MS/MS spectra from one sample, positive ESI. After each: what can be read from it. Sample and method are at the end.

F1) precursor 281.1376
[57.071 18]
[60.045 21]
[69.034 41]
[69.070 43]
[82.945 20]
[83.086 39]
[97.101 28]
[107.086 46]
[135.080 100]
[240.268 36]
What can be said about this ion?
Composition C15H21O5+; not identified further. RT 4.8 min.
Annotated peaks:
m/z 135.080 C9H11O+
m/z 107.086 C8H11+
m/z 97.101 C7H13+
m/z 83.086 C6H11+
m/z 69.070 C5H9+
m/z 69.034 C4H5O+
m/z 57.071 C4H9+

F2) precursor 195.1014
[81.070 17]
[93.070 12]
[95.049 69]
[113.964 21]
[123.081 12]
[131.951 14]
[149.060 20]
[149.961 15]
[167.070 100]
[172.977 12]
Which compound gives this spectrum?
Ion C11H15O3+, likely [M+H]+ of C11H14O3; structure open. RT 4.9 min.
Structure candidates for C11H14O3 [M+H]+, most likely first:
Butyl paraben, CCCCOC(=O)c1ccc(O)cc1 0.07
Ethyl 4-ethoxybenzoate, CCOC(=O)c1ccc(OCC)cc1 0.05
none of these 0.88
Annotated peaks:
m/z 167.070 C9H11O3+ loss of C2H4
m/z 149.060 C9H9O2+ loss of C2H6O
m/z 123.081 C8H11O+ loss of C3H4O2
m/z 95.049 C6H7O+
m/z 93.070 C7H9+
m/z 81.070 C6H9+

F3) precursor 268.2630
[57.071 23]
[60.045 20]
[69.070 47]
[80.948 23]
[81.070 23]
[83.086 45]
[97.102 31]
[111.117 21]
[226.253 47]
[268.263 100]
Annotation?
Composition C17H34NO+; not identified further. RT 4.5 min.
Annotated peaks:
m/z 268.263 precursor
m/z 226.253 C15H32N+ loss of C2H2O
m/z 111.117 C8H15+
m/z 97.102 C7H13+
m/z 83.086 C6H11+
m/z 81.070 C6H9+
m/z 69.070 C5H9+
m/z 60.045 C2H6NO+
m/z 57.071 C4H9+

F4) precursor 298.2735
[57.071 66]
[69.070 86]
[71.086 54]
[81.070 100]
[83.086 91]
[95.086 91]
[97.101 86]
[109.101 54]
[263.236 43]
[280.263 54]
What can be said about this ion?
Composition C18H36NO2+; not identified further. RT 4.6 min.
Annotated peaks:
m/z 280.263 C18H34NO+ loss of H2O
m/z 263.236 C18H31O+ loss of H2O + NH3
m/z 109.101 C8H13+
m/z 97.101 C7H13+
m/z 95.086 C7H11+
m/z 83.086 C6H11+
m/z 81.070 C6H9+
m/z 71.086 C5H11+
m/z 69.070 C5H9+
m/z 57.071 C4H9+

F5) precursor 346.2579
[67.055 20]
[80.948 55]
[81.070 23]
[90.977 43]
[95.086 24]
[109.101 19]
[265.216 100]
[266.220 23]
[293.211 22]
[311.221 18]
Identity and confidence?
Ion C18H36NO5+, likely [M+NH4]+ of C18H32O5; structure open. RT 4.6 min.
Annotated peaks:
m/z 293.211 C18H29O3+ loss of 2 H2O + NH3
m/z 265.216 C17H29O2+ loss of CH7NO3
m/z 109.101 C8H13+
m/z 95.086 C7H11+
m/z 81.070 C6H9+
m/z 67.055 C5H7+

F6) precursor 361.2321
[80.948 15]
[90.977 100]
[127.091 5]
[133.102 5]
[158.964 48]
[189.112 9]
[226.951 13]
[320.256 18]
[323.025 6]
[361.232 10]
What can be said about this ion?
No annotation. RT 5.1 min.

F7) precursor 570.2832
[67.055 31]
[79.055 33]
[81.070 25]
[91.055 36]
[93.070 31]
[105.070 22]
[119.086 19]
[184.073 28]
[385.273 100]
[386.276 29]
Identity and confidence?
C28H44NO9P, [M+H]+: LPS 22:6 or an isomer (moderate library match). The chain is known only by its carbons and double bonds. Class: lysophosphatidylserine. RT 5.0 min.
Annotated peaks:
m/z 385.273 C25H37O3+
m/z 119.086 C9H11+
m/z 105.070 C8H9+
m/z 93.070 C7H9+
m/z 91.055 C7H7+

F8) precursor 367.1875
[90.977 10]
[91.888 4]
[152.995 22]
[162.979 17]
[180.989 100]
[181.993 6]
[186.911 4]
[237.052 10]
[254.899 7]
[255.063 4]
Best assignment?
Ion C16H32O7P+, likely [M+H]+ of C16H31O7P; structure open. Likely class: Organic phosphonic acids and derivatives. RT 4.8 min.
Structure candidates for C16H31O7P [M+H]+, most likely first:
CCCCOC(=O)CC(C(=O)O)P(=O)(OCCCC)OCCCC (in silico) 0.07
CCCCOC(=O)CC(C(=O)OCCCC)P(=O)(OCC)OCC (in silico) 0.05
none of these 0.88
Annotated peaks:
m/z 255.063 C8H16O7P+
m/z 237.052 C8H14O6P+
m/z 180.989 C4H6O6P+
m/z 162.979 C4H4O5P+
m/z 152.995 C3H6O5P+

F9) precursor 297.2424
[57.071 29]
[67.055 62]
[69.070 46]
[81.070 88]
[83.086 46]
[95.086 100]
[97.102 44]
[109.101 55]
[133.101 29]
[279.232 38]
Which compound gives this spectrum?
Composition C18H33O3+; not identified further. RT 4.5 min.
Annotated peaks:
m/z 279.232 C18H31O2+ loss of H2O
m/z 133.101 C10H13+
m/z 109.101 C8H13+
m/z 97.102 C7H13+
m/z 95.086 C7H11+
m/z 83.086 C6H11+
m/z 81.070 C6H9+
m/z 69.070 C5H9+
m/z 67.055 C5H7+
m/z 57.071 C4H9+

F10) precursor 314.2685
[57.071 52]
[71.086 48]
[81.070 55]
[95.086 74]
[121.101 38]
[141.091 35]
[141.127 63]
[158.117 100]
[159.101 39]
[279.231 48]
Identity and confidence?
Composition C18H36NO3+; not identified further. RT 4.7 min.
Annotated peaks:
m/z 279.231 C18H31O2+ loss of H2O + NH3
m/z 159.101 C8H15O3+
m/z 158.117 C8H16NO2+
m/z 141.127 C9H17O+
m/z 141.091 C8H13O2+
m/z 121.101 C9H13+
m/z 95.086 C7H11+
m/z 81.070 C6H9+
m/z 71.086 C5H11+
m/z 57.071 C4H9+

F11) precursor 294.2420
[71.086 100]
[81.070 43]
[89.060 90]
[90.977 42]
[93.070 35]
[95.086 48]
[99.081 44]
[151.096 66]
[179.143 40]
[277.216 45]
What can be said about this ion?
Composition C18H32NO2+; not identified further. RT 5.1 min.
Annotated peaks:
m/z 277.216 C18H29O2+ loss of NH3
m/z 179.143 C12H19O+
m/z 99.081 C6H11O+
m/z 95.086 C7H11+
m/z 93.070 C7H9+
m/z 81.070 C6H9+
m/z 71.086 C5H11+

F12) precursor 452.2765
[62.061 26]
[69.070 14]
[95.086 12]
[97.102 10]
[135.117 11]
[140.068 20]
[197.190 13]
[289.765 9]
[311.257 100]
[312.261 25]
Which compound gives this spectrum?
LPE 16:1, C21H42NO7P, [M+H]+; lysophosphatidylethanolamine by its class-specific fragments. RT 4.9 min.
Annotated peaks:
m/z 197.190 C13H25O+
m/z 135.117 C10H15+
m/z 97.102 C7H13+
m/z 95.086 C7H11+
m/z 69.070 C5H9+
m/z 62.061 C2H8NO+

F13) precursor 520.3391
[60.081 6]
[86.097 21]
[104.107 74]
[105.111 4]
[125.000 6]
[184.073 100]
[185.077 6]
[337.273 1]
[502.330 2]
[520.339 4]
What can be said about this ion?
Fragments are those of a lysophosphatidylcholine. Mass fits LPC 18:2, C26H50NO7P, as [M+H]+. RT 5.1 min.
Annotated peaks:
m/z 520.339 precursor
m/z 184.073 C5H15NO4P+
m/z 125.000 C2H6O4P+
m/z 104.107 C5H14NO+
m/z 86.097 C5H12N+
m/z 60.081 C3H10N+

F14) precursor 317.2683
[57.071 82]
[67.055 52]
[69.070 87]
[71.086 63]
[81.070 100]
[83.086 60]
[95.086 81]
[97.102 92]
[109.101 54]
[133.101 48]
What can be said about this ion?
Composition C18H37O4+; not identified further. Likely class: Fatty Acyls. RT 5.1 min.
Annotated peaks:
m/z 133.101 C10H13+
m/z 109.101 C8H13+
m/z 97.102 C7H13+
m/z 95.086 C7H11+
m/z 83.086 C6H11+
m/z 81.070 C6H9+
m/z 71.086 C5H11+
m/z 69.070 C5H9+
m/z 67.055 C5H7+
m/z 57.071 C4H9+

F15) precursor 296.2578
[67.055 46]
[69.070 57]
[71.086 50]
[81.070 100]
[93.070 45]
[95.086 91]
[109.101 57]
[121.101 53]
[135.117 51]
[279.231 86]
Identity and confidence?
Composition C18H34NO2+; not identified further. RT 4.7 min.
Annotated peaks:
m/z 279.231 C18H31O2+ loss of NH3
m/z 135.117 C10H15+
m/z 121.101 C9H13+
m/z 109.101 C8H13+
m/z 95.086 C7H11+
m/z 93.070 C7H9+
m/z 81.070 C6H9+
m/z 71.086 C5H11+
m/z 69.070 C5H9+
m/z 67.055 C5H7+

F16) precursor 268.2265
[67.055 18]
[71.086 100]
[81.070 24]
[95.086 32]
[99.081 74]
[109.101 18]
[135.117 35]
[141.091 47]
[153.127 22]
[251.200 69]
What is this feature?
Composition C16H30NO2+; not identified further. RT 4.7 min.
Annotated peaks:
m/z 251.200 C16H27O2+ loss of NH3
m/z 153.127 C10H17O+
m/z 141.091 C8H13O2+
m/z 135.117 C10H15+
m/z 109.101 C8H13+
m/z 99.081 C6H11O+
m/z 95.086 C7H11+
m/z 81.070 C6H9+
m/z 71.086 C5H11+
m/z 67.055 C5H7+

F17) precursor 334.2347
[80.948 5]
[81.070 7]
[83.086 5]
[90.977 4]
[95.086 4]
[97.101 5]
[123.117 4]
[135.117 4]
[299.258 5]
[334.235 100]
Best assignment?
Composition C18H33NNaO3+; not identified further. Another ion of the same compound would help confirm this. RT 5.1 min.
Annotated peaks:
m/z 334.235 precursor
m/z 135.117 C10H15+
m/z 123.117 C9H15+
m/z 97.101 C7H13+
m/z 95.086 C7H11+
m/z 83.086 C6H11+
m/z 81.070 C6H9+

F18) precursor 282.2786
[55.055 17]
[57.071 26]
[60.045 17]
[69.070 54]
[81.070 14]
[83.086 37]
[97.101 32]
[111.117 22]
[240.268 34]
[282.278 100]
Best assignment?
Composition C18H36NO+; not identified further. RT 4.8 min.
Structure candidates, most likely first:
N-[(E)-hexadec-2-enyl]acetamide, CCCCCCCCCCCCCC=CCNC(C)=O as [M+H]+ 0.26
N-[(2S,3R)-3-hydroxyhexadecan-2-yl]acetamide, CCCCCCCCCCCCCC(O)C(C)NC(C)=O as [M+H-H2O]+ 0.08
none of these 0.66
Annotated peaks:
m/z 282.278 precursor
m/z 240.268 C16H34N+ loss of C2H2O
m/z 111.117 C8H15+
m/z 97.101 C7H13+
m/z 83.086 C6H11+
m/z 81.070 C6H9+
m/z 69.070 C5H9+
m/z 60.045 C2H6NO+
m/z 57.071 C4H9+
m/z 55.055 C4H7+

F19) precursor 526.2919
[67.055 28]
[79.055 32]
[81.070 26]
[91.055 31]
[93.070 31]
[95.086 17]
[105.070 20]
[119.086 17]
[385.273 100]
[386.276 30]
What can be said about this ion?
lysophosphatidylethanolamine; LPE 22:6; C27H44NO7P; [M+H]+. RT 5.0 min.
Annotated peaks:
m/z 385.273 C25H37O3+
m/z 119.086 C9H11+
m/z 105.070 C8H9+
m/z 95.086 C7H11+
m/z 93.070 C7H9+
m/z 91.055 C7H7+
m/z 81.070 C6H9+
m/z 79.055 C6H7+
m/z 67.055 C5H7+

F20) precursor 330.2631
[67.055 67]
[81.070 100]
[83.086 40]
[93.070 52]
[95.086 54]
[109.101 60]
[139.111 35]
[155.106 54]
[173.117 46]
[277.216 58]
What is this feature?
Ion C18H36NO4+, likely [M+NH4]+ of C18H32O4; structure open. RT 4.8 min.
Annotated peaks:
m/z 277.216 C18H29O2+ loss of 2 H2O + NH3
m/z 173.117 C9H17O3+
m/z 155.106 C9H15O2+
m/z 139.111 C9H15O+
m/z 109.101 C8H13+
m/z 95.086 C7H11+
m/z 93.070 C7H9+
m/z 83.086 C6H11+
m/z 81.070 C6H9+
m/z 67.055 C5H7+

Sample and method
Species: Homo sapiens
MS platform: Q Exactive
Study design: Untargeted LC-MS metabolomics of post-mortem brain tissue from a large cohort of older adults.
This injection: material: brain tissue
Title: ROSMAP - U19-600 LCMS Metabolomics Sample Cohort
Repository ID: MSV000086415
